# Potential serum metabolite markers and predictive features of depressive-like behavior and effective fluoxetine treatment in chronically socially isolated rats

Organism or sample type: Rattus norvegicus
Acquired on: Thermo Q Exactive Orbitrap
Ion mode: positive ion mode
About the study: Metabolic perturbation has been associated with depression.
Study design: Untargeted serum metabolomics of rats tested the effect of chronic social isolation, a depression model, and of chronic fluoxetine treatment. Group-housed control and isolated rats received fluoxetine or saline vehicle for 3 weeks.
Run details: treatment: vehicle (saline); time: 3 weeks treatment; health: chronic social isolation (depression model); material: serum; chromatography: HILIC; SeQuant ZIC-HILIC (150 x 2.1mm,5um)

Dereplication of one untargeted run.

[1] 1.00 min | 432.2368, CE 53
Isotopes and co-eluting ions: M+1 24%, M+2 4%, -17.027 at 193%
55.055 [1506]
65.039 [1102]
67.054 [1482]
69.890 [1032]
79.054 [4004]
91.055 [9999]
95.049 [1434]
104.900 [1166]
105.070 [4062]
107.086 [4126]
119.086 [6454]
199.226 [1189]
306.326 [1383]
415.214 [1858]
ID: Tentative composition C24H34NO6+. (p = 0.65).
Fragment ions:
55.055 C4H7+
65.039 C5H5+
67.054 C5H7+
79.054 C6H7+
91.055 C7H7+
95.049 C6H7O+
105.070 C8H9+
107.086 C8H11+
119.086 C9H11+
415.214 C24H31O6+ (NH3 lost)

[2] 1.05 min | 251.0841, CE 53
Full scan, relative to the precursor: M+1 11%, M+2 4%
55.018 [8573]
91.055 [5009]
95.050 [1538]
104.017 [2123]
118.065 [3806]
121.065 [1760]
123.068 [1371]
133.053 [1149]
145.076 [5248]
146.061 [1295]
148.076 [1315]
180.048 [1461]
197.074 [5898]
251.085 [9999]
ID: Ion C12H15N2O2S+, likely [M+H]+ of C12H14N2O2S; structure open. (p = 0.94).
Fragment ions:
55.018 C3H3O+
91.055 C7H7+
95.050 C6H7O+
104.017 C3H6NOS+
118.065 C8H8N+
121.065 C8H9O+
123.068 C7H9NO+•
133.053 C8H7NO+•
145.076 C9H9N2+
146.061 C9H8NO+
148.076 C9H10NO+
180.048 C9H10NOS+ (C3H5NO lost)
197.074 C9H13N2OS+ (C3H2O lost)
251.085 C12H15N2O2S+ precursor

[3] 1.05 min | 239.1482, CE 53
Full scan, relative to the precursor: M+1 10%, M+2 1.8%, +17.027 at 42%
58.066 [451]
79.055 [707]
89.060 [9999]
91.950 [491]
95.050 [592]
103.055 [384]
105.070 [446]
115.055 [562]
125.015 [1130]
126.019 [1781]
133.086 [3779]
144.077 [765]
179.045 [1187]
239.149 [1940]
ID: Ion formula C10H23O6+; adduct and structure open. Likely class: Organooxygen compounds. May be an in-source fragment. (p = 1.00).
Fragment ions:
79.055 C6H7+
89.060 C4H9O2+
95.050 C6H7O+
105.070 C8H9+
115.055 C9H7+
133.086 C6H13O3+
239.149 C10H23O6+ precursor

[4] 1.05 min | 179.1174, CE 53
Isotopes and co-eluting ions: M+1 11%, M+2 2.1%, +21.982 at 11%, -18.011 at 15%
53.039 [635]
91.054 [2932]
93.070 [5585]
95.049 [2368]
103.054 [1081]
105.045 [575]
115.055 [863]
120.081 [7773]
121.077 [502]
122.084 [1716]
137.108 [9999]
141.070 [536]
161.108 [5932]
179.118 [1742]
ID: Ion formula C10H15N2O+; adduct and structure open. Likely class: Benzene and substituted derivatives. (p = 1.00).
Fragment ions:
53.039 C4H5+
91.054 C7H7+ (C3H8N2O lost)
93.070 C7H9+ (C3H6N2O lost)
95.049 C6H7O+ (C4H8N2 lost)
103.054 C8H7+ (C2H8N2O lost)
105.045 C6H5N2+ (C4H10O lost)
115.055 C9H7+ (CH8N2O lost)
120.081 C8H10N+ (C2H5NO lost)
121.077 C7H9N2+ (C3H6O lost)
137.108 C8H13N2+ (C2H2O lost)
161.108 C10H13N2+ (H2O lost)
179.118 C10H15N2O+ precursor

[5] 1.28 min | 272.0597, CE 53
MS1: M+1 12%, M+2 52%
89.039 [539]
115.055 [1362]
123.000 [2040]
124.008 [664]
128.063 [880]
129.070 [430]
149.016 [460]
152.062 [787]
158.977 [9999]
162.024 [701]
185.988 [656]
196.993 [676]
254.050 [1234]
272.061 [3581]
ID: Ion C13H16Cl2NO+, likely [M+H]+ of C13H15Cl2NO; structure open. Likely class: Benzene and substituted derivatives. (p = 0.80).
Structure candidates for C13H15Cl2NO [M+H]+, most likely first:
0.09 CNC1(c2cccc(Cl)c2Cl)CCCCC1=O (in silico)
0.05 CNC1(c2ccc(Cl)c(Cl)c2)CCCCC1=O (in silico)
0.86 other
Fragment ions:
89.039 C7H5+
115.055 C9H7+
123.000 C7H4Cl+
129.070 C10H9+
149.016 C9H6Cl+
158.977 C7H5Cl2+
185.988 C8H6Cl2N+ (C5H10O lost)
196.993 C10H7Cl2+ (C3H9NO lost)
254.050 C13H14Cl2N+ (H2O lost)
272.061 C13H16Cl2NO+ precursor

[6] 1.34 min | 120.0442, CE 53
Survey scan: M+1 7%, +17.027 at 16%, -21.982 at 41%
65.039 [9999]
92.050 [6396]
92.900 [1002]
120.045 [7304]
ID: Ion formula C7H6NO+; adduct and structure open. (p = 1.00).
Structure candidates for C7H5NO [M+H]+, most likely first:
0.14 Benzoxazole, c1ccc2ocnc2c1
0.07 Anthranil, c1ccc2nocc2c1
0.06 2-Hydroxybenzonitrile, N#Cc1ccccc1O
0.03 4-Hydroxybenzonitrile, N#Cc1ccc(O)cc1
0.70 other
Fragment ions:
65.039 C5H5+ (C2HNO lost)
92.050 C6H6N+ (CO lost)
120.045 C7H6NO+ precursor

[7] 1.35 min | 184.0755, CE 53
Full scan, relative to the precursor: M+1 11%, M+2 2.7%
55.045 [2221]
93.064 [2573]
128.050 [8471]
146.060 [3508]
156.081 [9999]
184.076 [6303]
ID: Ion formula C12H10NO+; adduct and structure open. (p = 0.97).
Fragment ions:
128.050 C9H6N+ (C3H4O lost)
146.060 C9H8NO+ (C3H2 lost)
156.081 C11H10N+ (CO lost)
184.076 C12H10NO+ precursor

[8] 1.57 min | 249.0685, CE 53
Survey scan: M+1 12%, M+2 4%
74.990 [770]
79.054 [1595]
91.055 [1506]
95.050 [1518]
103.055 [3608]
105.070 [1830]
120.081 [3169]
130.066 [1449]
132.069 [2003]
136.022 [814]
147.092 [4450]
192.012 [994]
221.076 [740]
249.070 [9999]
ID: Ion formula C12H13N2O2S+; adduct and structure open. (p = 1.00).
Fragment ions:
74.990 C2H3OS+
79.054 C6H7+
91.055 C7H7+
95.050 C6H7O+
103.055 C8H7+
105.070 C8H9+
120.081 C8H10N+
130.066 C9H8N+
132.069 C8H8N2+•
136.022 C7H6NS+
147.092 C9H11N2+
192.012 C9H6NO2S+ (C3H7N lost)
221.076 C11H13N2OS+ (CO lost)
249.070 C12H13N2O2S+ precursor

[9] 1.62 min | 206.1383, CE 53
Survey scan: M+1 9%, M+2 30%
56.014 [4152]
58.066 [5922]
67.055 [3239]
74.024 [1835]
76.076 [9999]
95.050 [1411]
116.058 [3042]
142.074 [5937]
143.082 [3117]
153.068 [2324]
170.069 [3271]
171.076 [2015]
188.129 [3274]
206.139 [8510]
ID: Ion C9H20NO4+, likely [M+H]+ of C9H19NO4; structure open. (p = 0.99).
Structure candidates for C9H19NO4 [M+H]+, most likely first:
0.30 Dexpanthenol, CC(C)(CO)C(O)C(=O)NCCCO
0.10 2,4-dihydroxy-N-(3-hydroxypropyl)-2,3-dimethylbutanamide, CC(CO)C(C)(O)C(=O)NCCCO
0.60 other
Fragment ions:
56.014 C2H2NO+
58.066 C3H8N+
67.055 C5H7+
74.024 C2H4NO2+
76.076 C3H10NO+
95.050 C6H7O+
188.129 C9H18NO3+ (H2O lost)
206.139 C9H20NO4+ precursor

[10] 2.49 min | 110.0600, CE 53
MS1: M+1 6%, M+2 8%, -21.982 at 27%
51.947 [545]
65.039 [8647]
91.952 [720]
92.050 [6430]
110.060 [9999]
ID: Ion formula C6H8NO+; adduct and structure open. (p = 1.00).
Fragment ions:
65.039 C5H5+ (CH3NO lost)
92.050 C6H6N+ (H2O lost)
110.060 C6H8NO+ precursor

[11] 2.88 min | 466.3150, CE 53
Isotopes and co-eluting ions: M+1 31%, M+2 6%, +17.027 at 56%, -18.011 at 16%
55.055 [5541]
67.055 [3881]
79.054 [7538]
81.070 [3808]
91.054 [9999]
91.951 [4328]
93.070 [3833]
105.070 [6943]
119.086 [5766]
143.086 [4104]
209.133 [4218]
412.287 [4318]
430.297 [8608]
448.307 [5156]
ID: Ion formula C26H44NO6+; adduct and structure open. Likely class: Steroids and steroid derivatives. (p = 1.00).
Fragment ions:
55.055 C4H7+
67.055 C5H7+
79.054 C6H7+
81.070 C6H9+
91.054 C7H7+
93.070 C7H9+
105.070 C8H9+
119.086 C9H11+
143.086 C11H11+
209.133 C16H17+
412.287 C26H38NO3+ (3 H2O lost)
430.297 C26H40NO4+ (2 H2O lost)
448.307 C26H42NO5+ (H2O lost)

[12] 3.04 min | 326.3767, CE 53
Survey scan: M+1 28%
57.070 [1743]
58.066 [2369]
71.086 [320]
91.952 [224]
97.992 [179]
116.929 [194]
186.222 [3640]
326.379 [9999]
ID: Didecyl-dimethylammonium, CCCCCCCCCC[N+](C)(C)CCCCCCCCCC or a close isomer (C22H48N, [M]+). Likely class: Organonitrogen compounds. (p = 0.96).
Structure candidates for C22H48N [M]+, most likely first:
0.96 Didecyl-dimethylammonium, CCCCCCCCCC[N+](C)(C)CCCCCCCCCC
0.04 other
Fragment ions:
57.070 C4H9+
58.066 C3H8N+
71.086 C5H11+
186.222 C12H28N+
326.379 C22H48N+ precursor

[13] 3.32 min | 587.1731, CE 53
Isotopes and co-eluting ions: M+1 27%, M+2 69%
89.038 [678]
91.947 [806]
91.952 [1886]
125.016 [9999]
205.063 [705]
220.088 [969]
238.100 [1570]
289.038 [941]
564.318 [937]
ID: No confident match or formula.

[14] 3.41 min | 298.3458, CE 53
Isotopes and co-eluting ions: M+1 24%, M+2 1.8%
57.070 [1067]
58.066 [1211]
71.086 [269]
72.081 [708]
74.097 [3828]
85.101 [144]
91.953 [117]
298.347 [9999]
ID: Level 3: related to the [M]+ ion of cetrimonium, CCCCCCCCCCCCCCCC[N+](C)(C)C, with +CH2 (+14.0157 Da). Ion formula C20H44N+. Likely change: one more CH2 (methylated form or homolog).
Fragment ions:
57.070 C4H9+
58.066 C3H8N+
71.086 C5H11+
72.081 C4H10N+
74.097 C4H12N+
85.101 C6H13+
298.347 C20H44N+ precursor

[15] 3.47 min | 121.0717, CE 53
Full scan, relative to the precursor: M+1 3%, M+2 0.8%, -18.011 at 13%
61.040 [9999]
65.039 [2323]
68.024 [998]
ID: Ion formula C2H9N4O2+; adduct and structure open. (p = 1.00)

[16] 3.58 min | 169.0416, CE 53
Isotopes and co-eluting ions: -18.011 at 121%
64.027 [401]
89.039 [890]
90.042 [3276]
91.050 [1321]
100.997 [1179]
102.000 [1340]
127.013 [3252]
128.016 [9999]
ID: Unassigned.

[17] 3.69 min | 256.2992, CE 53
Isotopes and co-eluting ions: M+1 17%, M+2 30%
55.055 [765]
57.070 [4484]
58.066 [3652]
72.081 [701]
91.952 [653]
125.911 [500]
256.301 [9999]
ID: Ion formula C17H38N+; adduct and structure open. Likely class: Organonitrogen compounds. (p = 1.00).
Structure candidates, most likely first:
0.14 Trimethyltetradecylammonium, CCCCCCCCCCCCCC[N+](C)(C)C as [M]+
0.08 N,N,13-trimethyltetradecan-1-amine, CC(C)CCCCCCCCCCCCN(C)C as [M+H]+
0.06 2-Ethyl-N-(2-ethylhexyl)-N-methyl-1-hexanamine, CCCCC(CC)CN(C)CC(CC)CCCC as [M+H]+
0.04 N,N-dimethylpentadecan-1-amine, CCCCCCCCCCCCCCCN(C)C as [M+H]+
0.68 other
Fragment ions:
55.055 C4H7+
57.070 C4H9+
58.066 C3H8N+
72.081 C4H10N+
256.301 C17H38N+ precursor

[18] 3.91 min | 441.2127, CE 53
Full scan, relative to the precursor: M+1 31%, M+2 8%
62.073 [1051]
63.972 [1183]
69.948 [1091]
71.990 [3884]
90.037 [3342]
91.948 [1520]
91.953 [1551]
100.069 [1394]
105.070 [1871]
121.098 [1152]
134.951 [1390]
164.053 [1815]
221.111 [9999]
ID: Ion formula C24H33N4S2+; adduct and structure open. Likely class: Benzene and substituted derivatives. (p = 0.96).
Fragment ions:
71.990 C2H2NS+
90.037 C3H8NS+
105.070 C8H9+
164.053 C9H10NS+
221.111 C12H17N2S+

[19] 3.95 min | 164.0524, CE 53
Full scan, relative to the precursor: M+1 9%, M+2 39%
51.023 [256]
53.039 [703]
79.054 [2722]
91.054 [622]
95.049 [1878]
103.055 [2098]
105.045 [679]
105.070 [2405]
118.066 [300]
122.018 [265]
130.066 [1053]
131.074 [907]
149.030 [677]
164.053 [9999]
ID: Ion formula C9H10NS+; adduct and structure open. (p = 0.97).
Fragment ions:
51.023 C4H3+
53.039 C4H5+
79.054 C6H7+ (C3H3NS lost)
91.054 C7H7+ (C2H3NS lost)
103.055 C8H7+ (CH3NS lost)
105.070 C8H9+ (CHNS lost)
118.066 C8H8N+ (CH2S lost)
130.066 C9H8N+ (H2S lost)
131.074 C9H9N+•
149.030 C8H7NS+•
164.053 C9H10NS+ precursor

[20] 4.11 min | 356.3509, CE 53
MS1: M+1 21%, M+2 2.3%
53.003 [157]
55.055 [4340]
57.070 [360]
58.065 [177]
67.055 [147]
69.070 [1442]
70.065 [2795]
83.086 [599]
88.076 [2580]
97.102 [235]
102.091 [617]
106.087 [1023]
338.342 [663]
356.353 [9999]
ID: Ion formula C22H46NO2+; adduct and structure open. (p = 1.00).
Fragment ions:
55.055 C4H7+
57.070 C4H9+
58.065 C3H8N+
69.070 C5H9+
70.065 C4H8N+
83.086 C6H11+
88.076 C4H10NO+
97.102 C7H13+
102.091 C5H12NO+
106.087 C4H12NO2+
338.342 C22H44NO+ (H2O lost)
356.353 C22H46NO2+ precursor

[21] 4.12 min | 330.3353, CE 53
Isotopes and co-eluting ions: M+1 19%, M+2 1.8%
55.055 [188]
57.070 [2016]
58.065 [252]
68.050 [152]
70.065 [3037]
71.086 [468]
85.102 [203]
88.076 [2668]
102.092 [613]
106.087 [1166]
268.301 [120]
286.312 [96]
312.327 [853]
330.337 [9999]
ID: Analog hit: Lauryldiethanolamine | CCCCCCCCCCCCN(CCO)CCO | [M+H]+ | delta +56.0626 | +C4H8. So [M+H]+ of C20H43NO2. Suggests C4H8 more (longer chain).
Fragment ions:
55.055 C4H7+
57.070 C4H9+
58.065 C3H8N+
68.050 C4H6N+
70.065 C4H8N+
71.086 C5H11+
85.102 C6H13+
88.076 C4H10NO+
102.092 C5H12NO+
106.087 C4H12NO2+
268.301 C18H38N+ (C2H6O2 lost)
286.312 C18H40NO+ (C2H4O lost)
312.327 C20H42NO+ (H2O lost)
330.337 C20H44NO2+ precursor

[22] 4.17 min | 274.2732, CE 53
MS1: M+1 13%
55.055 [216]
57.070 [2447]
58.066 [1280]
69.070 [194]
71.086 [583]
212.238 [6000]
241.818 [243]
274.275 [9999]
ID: Ion formula C16H36NO2+; adduct and structure open. (p = 1.00).
Fragment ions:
57.070 C4H9+
58.066 C3H8N+
71.086 C5H11+
212.238 C14H30N+ (C2H6O2 lost)
274.275 C16H36NO2+ precursor

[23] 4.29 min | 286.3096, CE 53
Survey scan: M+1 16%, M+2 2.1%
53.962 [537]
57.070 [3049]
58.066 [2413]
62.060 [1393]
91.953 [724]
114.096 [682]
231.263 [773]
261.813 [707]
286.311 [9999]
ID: Ion formula C18H40NO+; adduct and structure open. (p = 0.96).
Structure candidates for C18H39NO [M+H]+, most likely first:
0.09 2-hexadecoxyethanamine, CCCCCCCCCCCCCCCCOCCN
0.04 N-ethylhexadecan-1-amine oxide, CCCCCCCCCCCCCCCC[NH+]([O-])CC
0.87 other
Fragment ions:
57.070 C4H9+
58.066 C3H8N+
62.060 C2H8NO+
286.311 C18H40NO+ precursor

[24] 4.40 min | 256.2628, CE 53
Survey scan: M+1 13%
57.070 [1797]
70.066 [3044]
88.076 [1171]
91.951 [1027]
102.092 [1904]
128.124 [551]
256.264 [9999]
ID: Ion formula C16H34NO+; adduct and structure open. Likely class: Organonitrogen compounds. (p = 1.00).
Fragment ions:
57.070 C4H9+
70.066 C4H8N+
88.076 C4H10NO+
102.092 C5H12NO+
256.264 C16H34NO+ precursor

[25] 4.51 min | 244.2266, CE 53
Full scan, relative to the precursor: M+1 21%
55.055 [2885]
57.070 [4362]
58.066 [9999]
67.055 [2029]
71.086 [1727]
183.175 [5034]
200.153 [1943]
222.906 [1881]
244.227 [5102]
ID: Ion formula C14H30NO2+; adduct and structure open. (p = 1.00).
Fragment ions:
55.055 C4H7+
57.070 C4H9+
58.066 C3H8N+
67.055 C5H7+
71.086 C5H11+
183.175 C12H23O+ (C2H7NO lost)
244.227 C14H30NO2+ precursor

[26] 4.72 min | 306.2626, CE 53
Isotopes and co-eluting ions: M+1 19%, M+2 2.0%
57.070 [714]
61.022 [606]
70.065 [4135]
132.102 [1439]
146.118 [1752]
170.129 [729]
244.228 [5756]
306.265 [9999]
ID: Ion C16H36NO4+, likely [M+H]+ of C16H35NO4; structure open. (p = 0.96).
Structure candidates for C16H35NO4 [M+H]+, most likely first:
0.48 2-[2-[2-(2-hydroxyethoxy)ethyl-octylamino]ethoxy]ethanol, CCCCCCCCN(CCOCCO)CCOCCO
0.52 other
Fragment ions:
57.070 C4H9+
70.065 C4H8N+
132.102 C6H14NO2+
146.118 C7H16NO2+
244.228 C14H30NO2+ (C2H6O2 lost)
306.265 C16H36NO4+ precursor

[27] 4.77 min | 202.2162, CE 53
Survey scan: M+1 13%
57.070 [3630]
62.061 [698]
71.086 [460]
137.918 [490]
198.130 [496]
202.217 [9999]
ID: Ion formula C12H28NO+; adduct and structure open. (p = 0.99).
Structure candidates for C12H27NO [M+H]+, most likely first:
0.30 2-(8-methylnonoxy)ethanamine, CC(C)CCCCCCCOCCN
0.15 2-(7-methylnonoxy)ethanamine, CCC(C)CCCCCCOCCN
0.09 2-decoxyethanamine, CCCCCCCCCCOCCN
0.46 other
Fragment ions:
57.070 C4H9+
62.061 C2H8NO+
71.086 C5H11+
202.217 C12H28NO+ precursor

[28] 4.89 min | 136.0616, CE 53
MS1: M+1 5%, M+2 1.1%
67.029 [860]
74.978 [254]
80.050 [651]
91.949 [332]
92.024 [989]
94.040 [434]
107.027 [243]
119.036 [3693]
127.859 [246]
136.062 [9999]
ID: Ion formula C5H6N5+; adduct and structure open. Likely class: Imidazopyrimidines. (p = 1.00).
Fragment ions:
67.029 C3H3N2+ (C2H3N3 lost)
92.024 C4H2N3+ (CH4N2 lost)
94.040 C4H4N3+ (CH2N2 lost)
119.036 C5H3N4+ (NH3 lost)
136.062 C5H6N5+ precursor

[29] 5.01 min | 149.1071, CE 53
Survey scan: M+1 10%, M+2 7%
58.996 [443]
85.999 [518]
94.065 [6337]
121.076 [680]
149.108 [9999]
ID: Ion formula C9H13N2+; adduct and structure open. (p = 0.96).
Structure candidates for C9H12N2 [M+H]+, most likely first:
0.07 1-ethyl-3,4-dihydropyrrolo[1,2-a]pyrazine, CCC1=NCCn2cccc21
0.05 7-Methyl-1,2,3,4-tetrahydro-1,8-naphthyridine, Cc1ccc2c(n1)NCCC2
0.04 1,2,3,4-tetrahydroquinolin-7-amine, Nc1ccc2c(c1)NCCC2
0.84 other
Fragment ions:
94.065 C6H8N+ (C3H5N lost)
121.076 C7H9N2+ (C2H4 lost)
149.108 C9H13N2+ precursor

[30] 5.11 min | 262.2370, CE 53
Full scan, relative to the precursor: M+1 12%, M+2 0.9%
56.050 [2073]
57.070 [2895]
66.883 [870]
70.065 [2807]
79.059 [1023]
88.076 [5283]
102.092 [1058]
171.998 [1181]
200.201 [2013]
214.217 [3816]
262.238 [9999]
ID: Ion formula C14H32NO3+; adduct and structure open. Likely class: Organonitrogen compounds. (p = 0.99).
Fragment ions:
56.050 C3H6N+
57.070 C4H9+
70.065 C4H8N+
88.076 C4H10NO+
102.092 C5H12NO+
200.201 C12H26NO+ (C2H6O2 lost)
214.217 C13H28NO+ (CH4O2 lost)
262.238 C14H32NO3+ precursor

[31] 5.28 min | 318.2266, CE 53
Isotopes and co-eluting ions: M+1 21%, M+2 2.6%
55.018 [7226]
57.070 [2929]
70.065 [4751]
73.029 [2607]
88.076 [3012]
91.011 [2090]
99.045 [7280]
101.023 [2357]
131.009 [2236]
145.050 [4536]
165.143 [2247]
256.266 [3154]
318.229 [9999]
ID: Formula only (level 4): C16H31NO5, [M+H]+.
Fragment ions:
55.018 C3H3O+
57.070 C4H9+
70.065 C4H8N+
73.029 C3H5O2+
88.076 C4H10NO+
99.045 C5H7O2+
101.023 C4H5O3+
145.050 C6H9O4+
318.229 C16H32NO5+ precursor

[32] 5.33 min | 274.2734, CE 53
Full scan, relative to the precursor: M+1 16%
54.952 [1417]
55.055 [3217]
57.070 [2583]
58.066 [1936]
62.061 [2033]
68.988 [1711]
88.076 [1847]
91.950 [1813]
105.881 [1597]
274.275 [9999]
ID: Ion formula C16H36NO2+; adduct and structure open. (p = 1.00).
Structure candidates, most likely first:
0.30 Palmitic acid, CCCCCCCCCCCCCCCC(=O)O as [M+NH4]+
0.14 Lauryldiethanolamine, CCCCCCCCCCCCN(CCO)CCO as [M+H]+
0.56 other
Fragment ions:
55.055 C4H7+
57.070 C4H9+
58.066 C3H8N+
62.061 C2H8NO+
88.076 C4H10NO+
274.275 C16H36NO2+ precursor

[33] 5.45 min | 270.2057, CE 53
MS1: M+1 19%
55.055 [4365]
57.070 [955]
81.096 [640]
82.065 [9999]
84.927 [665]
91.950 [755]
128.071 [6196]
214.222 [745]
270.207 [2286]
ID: Tentative composition C15H28NO3+. (p = 0.63).
Fragment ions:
55.055 C4H7+
57.070 C4H9+
82.065 C5H8N+
128.071 C6H10NO2+
270.207 C15H28NO3+ precursor
